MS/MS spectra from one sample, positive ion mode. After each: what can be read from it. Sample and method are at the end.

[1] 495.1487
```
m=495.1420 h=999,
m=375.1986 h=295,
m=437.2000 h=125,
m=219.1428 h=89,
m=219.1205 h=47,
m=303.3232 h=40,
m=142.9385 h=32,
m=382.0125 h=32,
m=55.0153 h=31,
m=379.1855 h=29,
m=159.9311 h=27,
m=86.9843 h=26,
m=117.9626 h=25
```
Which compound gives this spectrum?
Not annotated. Observed at 3.1 min.

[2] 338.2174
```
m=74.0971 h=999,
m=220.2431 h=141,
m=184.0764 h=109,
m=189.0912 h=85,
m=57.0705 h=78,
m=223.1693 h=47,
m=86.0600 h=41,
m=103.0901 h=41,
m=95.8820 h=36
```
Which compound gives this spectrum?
Unknown. Observed at 3.4 min.

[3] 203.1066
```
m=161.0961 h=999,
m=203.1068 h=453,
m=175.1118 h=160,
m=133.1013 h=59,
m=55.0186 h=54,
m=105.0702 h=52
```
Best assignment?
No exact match. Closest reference: 3-(2-hydroxyphenyl)propanoate, O=C(O)CCc1ccccc1O ([M+H-H2O]+ 149.0597), shifted by +54.0470 (+C4H6). (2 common, 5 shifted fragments) Ion formula C13H15O2+. Observed at 10.0 min.
Assigned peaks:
203.1068 C13H15O2+ (precursor)
175.1118 C12H15O+ (loss of CO)
161.0961 C11H13O+ (loss of C2H2O)
133.1013 C10H13+ (loss of C3H2O2)
55.0186 C3H3O+ (loss of C10H12O)

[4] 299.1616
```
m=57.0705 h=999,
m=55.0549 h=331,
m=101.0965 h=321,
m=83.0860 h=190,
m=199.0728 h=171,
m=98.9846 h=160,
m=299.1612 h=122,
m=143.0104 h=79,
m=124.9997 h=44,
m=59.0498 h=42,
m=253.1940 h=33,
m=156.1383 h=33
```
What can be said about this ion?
Ion formula C12H28O6P+; adduct and structure open. Likely class: Organic phosphoric acids and derivatives. Observed at 10.1 min.
Assigned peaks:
299.1612 C12H28O6P+ (precursor)
199.0728 C6H16O5P+ (loss of C6H12O)
143.0104 C2H8O5P+ (loss of C10H20O)
124.9997 C2H6O4P+ (loss of C10H22O2)
101.0965 C6H13O+ (loss of C6H15O5P)
98.9846 H4O4P+
83.0860 C6H11+
59.0498 C3H7O+
57.0705 C4H9+
55.0549 C4H7+

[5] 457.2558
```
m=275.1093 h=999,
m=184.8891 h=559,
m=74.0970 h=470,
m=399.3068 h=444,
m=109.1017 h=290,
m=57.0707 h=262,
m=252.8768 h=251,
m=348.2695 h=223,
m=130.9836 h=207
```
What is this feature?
Unknown. Observed at 10.6 min.

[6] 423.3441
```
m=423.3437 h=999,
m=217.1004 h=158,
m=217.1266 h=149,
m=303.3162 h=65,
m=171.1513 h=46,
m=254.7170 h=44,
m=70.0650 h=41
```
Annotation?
Not annotated. Observed at 11.4 min.

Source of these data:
Source given for the study: environmental samples
Mass spectrometer: Q Exactive HF
Preparation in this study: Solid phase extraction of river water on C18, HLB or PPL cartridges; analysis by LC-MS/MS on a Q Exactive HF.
Material: river water dissolved organic matter
Extract: C18 solid phase extraction
Dataset: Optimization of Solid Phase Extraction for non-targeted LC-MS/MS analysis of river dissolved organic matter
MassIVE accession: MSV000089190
